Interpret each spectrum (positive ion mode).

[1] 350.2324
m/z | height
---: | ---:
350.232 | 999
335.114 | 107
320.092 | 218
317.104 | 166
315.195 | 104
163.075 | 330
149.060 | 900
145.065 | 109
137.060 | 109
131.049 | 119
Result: Composition C20H32NO4+; not identified further. Energy setting: 27.5.
Peaks:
- m/z 131.049 C9H7O+
- m/z 137.060 C8H9O2+
- m/z 145.065 C10H9O+
- m/z 149.060 C9H9O2+
- m/z 163.075 C10H11O2+
- m/z 315.195 C20H27O3+
- m/z 350.232 C20H32NO4+ (precursor)

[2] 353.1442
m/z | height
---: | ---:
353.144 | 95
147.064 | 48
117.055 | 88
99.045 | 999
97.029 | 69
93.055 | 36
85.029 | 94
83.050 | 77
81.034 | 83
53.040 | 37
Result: C14H25O10+; most likely C14H24O10 as [M+H]+. No structure assigned. Energy setting: 27.5.
Peaks:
- m/z 81.034 C5H5O+
- m/z 83.050 C5H7O+
- m/z 85.029 C4H5O2+
- m/z 97.029 C5H5O2+
- m/z 99.045 C5H7O2+
- m/z 117.055 C5H9O3+
- m/z 353.144 C14H25O10+ (precursor)

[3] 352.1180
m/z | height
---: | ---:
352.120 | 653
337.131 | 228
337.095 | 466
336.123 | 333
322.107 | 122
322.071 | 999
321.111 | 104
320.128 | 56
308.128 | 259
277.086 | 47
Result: Composition C20H18NO5+; not identified further. Energy setting: 27.5.
Peaks:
- m/z 277.086 C18H13O3+
- m/z 308.128 C19H18NO3+
- m/z 322.071 C18H12NO5+
- m/z 322.107 C19H16NO4+
- m/z 337.095 C19H15NO5+•
- m/z 352.120 C20H18NO5+ (precursor)

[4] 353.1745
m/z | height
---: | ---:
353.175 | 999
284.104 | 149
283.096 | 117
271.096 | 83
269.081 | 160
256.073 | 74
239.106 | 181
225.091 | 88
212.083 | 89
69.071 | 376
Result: Composition C22H25O4+; not identified further. Energy setting: 27.5.
Peaks:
- m/z 69.071 C5H9+
- m/z 212.083 C14H12O2+•
- m/z 225.091 C15H13O2+
- m/z 239.106 C16H15O2+
- m/z 256.073 C15H12O4+•
- m/z 269.081 C16H13O4+
- m/z 271.096 C16H15O4+
- m/z 283.096 C17H15O4+
- m/z 284.104 C17H16O4+•
- m/z 353.175 C22H25O4+ (precursor)

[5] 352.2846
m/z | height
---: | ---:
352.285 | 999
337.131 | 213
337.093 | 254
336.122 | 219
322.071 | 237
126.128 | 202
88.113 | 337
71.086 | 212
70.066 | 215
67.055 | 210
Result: Composition C21H38NO3+; not identified further. Energy setting: 27.5.
Peaks:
- m/z 67.055 C5H7+
- m/z 70.066 C4H8N+
- m/z 71.086 C5H11+
- m/z 88.113 C5H14N+
- m/z 126.128 C8H16N+
- m/z 352.285 C21H38NO3+ (precursor)

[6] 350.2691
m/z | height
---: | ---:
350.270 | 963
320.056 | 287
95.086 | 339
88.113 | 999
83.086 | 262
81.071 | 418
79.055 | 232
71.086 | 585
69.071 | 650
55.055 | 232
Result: Composition C21H36NO3+; not identified further. Energy setting: 27.5.
Peaks:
- m/z 55.055 C4H7+
- m/z 69.071 C5H9+
- m/z 71.086 C5H11+
- m/z 79.055 C6H7+
- m/z 81.071 C6H9+
- m/z 83.086 C6H11+
- m/z 88.113 C5H14N+
- m/z 95.086 C7H11+
- m/z 350.270 C21H36NO3+ (precursor)

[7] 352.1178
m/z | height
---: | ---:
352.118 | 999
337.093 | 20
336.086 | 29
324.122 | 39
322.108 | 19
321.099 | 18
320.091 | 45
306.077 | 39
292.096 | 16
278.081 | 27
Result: Composition C20H18NO5+; not identified further. Energy setting: 27.5.
Peaks:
- m/z 278.081 C17H12NO3+
- m/z 292.096 C18H14NO3+
- m/z 306.077 C18H12NO4+
- m/z 320.091 C19H14NO4+
- m/z 321.099 C19H15NO4+•
- m/z 322.108 C19H16NO4+
- m/z 324.122 C19H18NO4+
- m/z 336.086 C19H14NO5+
- m/z 337.093 C19H15NO5+•
- m/z 352.118 C20H18NO5+ (precursor)

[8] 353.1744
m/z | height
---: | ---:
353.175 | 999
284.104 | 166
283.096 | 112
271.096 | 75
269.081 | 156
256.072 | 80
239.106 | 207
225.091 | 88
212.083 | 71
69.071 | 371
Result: Composition C22H25O4+; not identified further. Energy setting: 27.5.
Peaks:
- m/z 69.071 C5H9+
- m/z 212.083 C14H12O2+•
- m/z 225.091 C15H13O2+
- m/z 239.106 C16H15O2+
- m/z 256.072 C15H12O4+•
- m/z 269.081 C16H13O4+
- m/z 271.096 C16H15O4+
- m/z 283.096 C17H15O4+
- m/z 284.104 C17H16O4+•
- m/z 353.175 C22H25O4+ (precursor)

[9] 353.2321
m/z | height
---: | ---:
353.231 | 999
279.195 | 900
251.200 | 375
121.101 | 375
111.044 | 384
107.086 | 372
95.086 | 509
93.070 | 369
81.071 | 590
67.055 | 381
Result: Composition C20H33O5+; not identified further. Energy setting: 27.5.
Peaks:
- m/z 67.055 C5H7+
- m/z 81.071 C6H9+
- m/z 93.070 C7H9+
- m/z 95.086 C7H11+
- m/z 107.086 C8H11+
- m/z 111.044 C6H7O2+
- m/z 121.101 C9H13+
- m/z 251.200 C16H27O2+
- m/z 279.195 C17H27O3+
- m/z 353.231 C20H33O5+ (precursor)

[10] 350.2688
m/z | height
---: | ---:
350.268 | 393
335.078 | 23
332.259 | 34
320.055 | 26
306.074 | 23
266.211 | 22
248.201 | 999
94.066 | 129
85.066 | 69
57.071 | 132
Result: Composition C21H36NO3+; not identified further. Energy setting: 27.5.
Peaks:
- m/z 57.071 C4H9+
- m/z 85.066 C5H9O+
- m/z 94.066 C6H8N+
- m/z 248.201 C16H26NO+
- m/z 350.268 C21H36NO3+ (precursor)

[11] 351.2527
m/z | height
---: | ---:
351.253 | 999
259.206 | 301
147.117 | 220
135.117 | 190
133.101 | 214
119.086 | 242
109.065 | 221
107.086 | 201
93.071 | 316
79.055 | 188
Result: Composition C21H35O4+; not identified further. Energy setting: 27.5.
Peaks:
- m/z 79.055 C6H7+
- m/z 93.071 C7H9+
- m/z 107.086 C8H11+
- m/z 109.065 C7H9O+
- m/z 119.086 C9H11+
- m/z 133.101 C10H13+
- m/z 135.117 C10H15+
- m/z 147.117 C11H15+
- m/z 259.206 C18H27O+
- m/z 351.253 C21H35O4+ (precursor)

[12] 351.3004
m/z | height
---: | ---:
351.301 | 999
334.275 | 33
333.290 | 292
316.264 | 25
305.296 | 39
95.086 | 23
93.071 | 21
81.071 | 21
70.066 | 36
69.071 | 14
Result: Ion formula probably C21H39N2O2+. Energy setting: 27.5.
Peaks:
- m/z 69.071 C5H9+
- m/z 70.066 C4H8N+
- m/z 81.071 C6H9+
- m/z 93.071 C7H9+
- m/z 95.086 C7H11+
- m/z 305.296 C20H37N2+
- m/z 316.264 C21H34NO+
- m/z 333.290 C21H37N2O+
- m/z 334.275 C21H36NO2+
- m/z 351.301 C21H39N2O2+ (precursor)

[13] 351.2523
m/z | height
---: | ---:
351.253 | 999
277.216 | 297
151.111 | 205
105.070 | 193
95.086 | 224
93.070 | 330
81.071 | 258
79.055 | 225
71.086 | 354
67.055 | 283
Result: Composition C21H35O4+; not identified further. Energy setting: 27.5.
Peaks:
- m/z 67.055 C5H7+
- m/z 71.086 C5H11+
- m/z 79.055 C6H7+
- m/z 81.071 C6H9+
- m/z 93.070 C7H9+
- m/z 95.086 C7H11+
- m/z 105.070 C8H9+
- m/z 151.111 C10H15O+
- m/z 277.216 C18H29O2+
- m/z 351.253 C21H35O4+ (precursor)

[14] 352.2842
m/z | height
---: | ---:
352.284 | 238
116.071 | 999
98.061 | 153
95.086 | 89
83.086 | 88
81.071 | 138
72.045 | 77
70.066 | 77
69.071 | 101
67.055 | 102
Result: Composition C21H38NO3+; not identified further. Energy setting: 27.5.
Peaks:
- m/z 67.055 C5H7+
- m/z 69.071 C5H9+
- m/z 70.066 C4H8N+
- m/z 72.045 C3H6NO+
- m/z 81.071 C6H9+
- m/z 83.086 C6H11+
- m/z 95.086 C7H11+
- m/z 98.061 C5H8NO+
- m/z 116.071 C5H10NO2+
- m/z 352.284 C21H38NO3+ (precursor)

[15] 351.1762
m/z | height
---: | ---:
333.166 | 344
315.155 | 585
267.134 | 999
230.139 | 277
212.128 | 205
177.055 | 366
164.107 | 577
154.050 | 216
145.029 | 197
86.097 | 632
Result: C14H27N2O8+; most likely C14H26N2O8 as [M+H]+. No structure assigned. Energy setting: 27.5.
Peaks:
- m/z 86.097 C5H12N+
- m/z 145.029 C9H5O2+
- m/z 154.050 C7H8NO3+
- m/z 164.107 C10H14NO+
- m/z 177.055 C10H9O3+
- m/z 212.128 C11H18NO3+
- m/z 230.139 C11H20NO4+
- m/z 267.134 C13H19N2O4+
- m/z 315.155 C14H23N2O6+
- m/z 333.166 C14H25N2O7+
Candidates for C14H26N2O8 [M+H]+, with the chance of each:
- 0.10 CC(C)CC(NCC(=O)C(O)C(O)C(O)CO)C(=O)NCC(=O)O (in silico)
- 0.04 CCC(C)C(NCC(=O)C(O)C(O)C(O)CO)C(=O)NCC(=O)O (in silico)
- 0.86 none of these

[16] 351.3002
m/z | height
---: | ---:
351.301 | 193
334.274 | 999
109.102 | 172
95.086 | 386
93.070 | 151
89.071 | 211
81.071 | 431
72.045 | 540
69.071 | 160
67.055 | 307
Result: Composition C21H39N2O2+; not identified further. Energy setting: 27.5.
Peaks:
- m/z 67.055 C5H7+
- m/z 69.071 C5H9+
- m/z 72.045 C3H6NO+
- m/z 81.071 C6H9+
- m/z 89.071 C3H9N2O+
- m/z 93.070 C7H9+
- m/z 95.086 C7H11+
- m/z 109.102 C8H13+
- m/z 334.274 C21H36NO2+
- m/z 351.301 C21H39N2O2+ (precursor)
Candidates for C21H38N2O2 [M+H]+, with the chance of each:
- 0.12 CCCCCC=CCC=CCCCCCCCC(=O)NCCC(N)=O (in silico)
- 0.03 CCCCCC=CCC=CCCCCCCCC(=O)NC(=O)CCN (in silico)
- 0.85 none of these

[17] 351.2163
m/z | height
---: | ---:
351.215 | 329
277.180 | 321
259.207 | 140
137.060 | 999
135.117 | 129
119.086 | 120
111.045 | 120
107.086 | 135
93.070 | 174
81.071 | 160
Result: Composition C20H31O5+; not identified further. Energy setting: 27.5.
Peaks:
- m/z 81.071 C6H9+
- m/z 93.070 C7H9+
- m/z 107.086 C8H11+
- m/z 111.045 C6H7O2+
- m/z 119.086 C9H11+
- m/z 135.117 C10H15+
- m/z 137.060 C8H9O2+
- m/z 259.207 C18H27O+
- m/z 277.180 C17H25O3+
- m/z 351.215 C20H31O5+ (precursor)

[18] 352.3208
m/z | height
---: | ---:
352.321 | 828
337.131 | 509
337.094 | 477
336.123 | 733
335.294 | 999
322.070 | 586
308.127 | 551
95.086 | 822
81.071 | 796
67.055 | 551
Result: Composition C22H42NO2+; not identified further. Energy setting: 27.5.
Peaks:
- m/z 67.055 C5H7+
- m/z 81.071 C6H9+
- m/z 95.086 C7H11+
- m/z 335.294 C22H39O2+
- m/z 352.321 C22H42NO2+ (precursor)

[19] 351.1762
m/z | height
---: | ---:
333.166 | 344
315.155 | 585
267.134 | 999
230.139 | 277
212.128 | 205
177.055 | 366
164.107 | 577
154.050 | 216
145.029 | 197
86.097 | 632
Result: C14H27N2O8+; most likely C14H26N2O8 as [M+H]+. No structure assigned. Energy setting: 27.5.
Peaks:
- m/z 86.097 C5H12N+
- m/z 145.029 C9H5O2+
- m/z 154.050 C7H8NO3+
- m/z 164.107 C10H14NO+
- m/z 177.055 C10H9O3+
- m/z 212.128 C11H18NO3+
- m/z 230.139 C11H20NO4+
- m/z 267.134 C13H19N2O4+
- m/z 315.155 C14H23N2O6+
- m/z 333.166 C14H25N2O7+
Candidates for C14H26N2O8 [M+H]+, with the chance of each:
- 0.10 CC(C)CC(NCC(=O)C(O)C(O)C(O)CO)C(=O)NCC(=O)O (in silico)
- 0.04 CCC(C)C(NCC(=O)C(O)C(O)C(O)CO)C(=O)NCC(=O)O (in silico)
- 0.86 none of these

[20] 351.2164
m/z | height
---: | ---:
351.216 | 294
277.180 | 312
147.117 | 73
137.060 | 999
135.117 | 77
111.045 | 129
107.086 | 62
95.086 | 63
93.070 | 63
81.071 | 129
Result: Composition C20H31O5+; not identified further. Energy setting: 27.5.
Peaks:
- m/z 81.071 C6H9+
- m/z 93.070 C7H9+
- m/z 95.086 C7H11+
- m/z 107.086 C8H11+
- m/z 111.045 C6H7O2+
- m/z 135.117 C10H15+
- m/z 137.060 C8H9O2+
- m/z 147.117 C11H15+
- m/z 277.180 C17H25O3+
- m/z 351.216 C20H31O5+ (precursor)

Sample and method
Source given for the study: Coptis chinensis
Acquired on: Q Exactive
Data set: Reference metabolome of Coptis chinensis, several tissues, redundant spectra removed
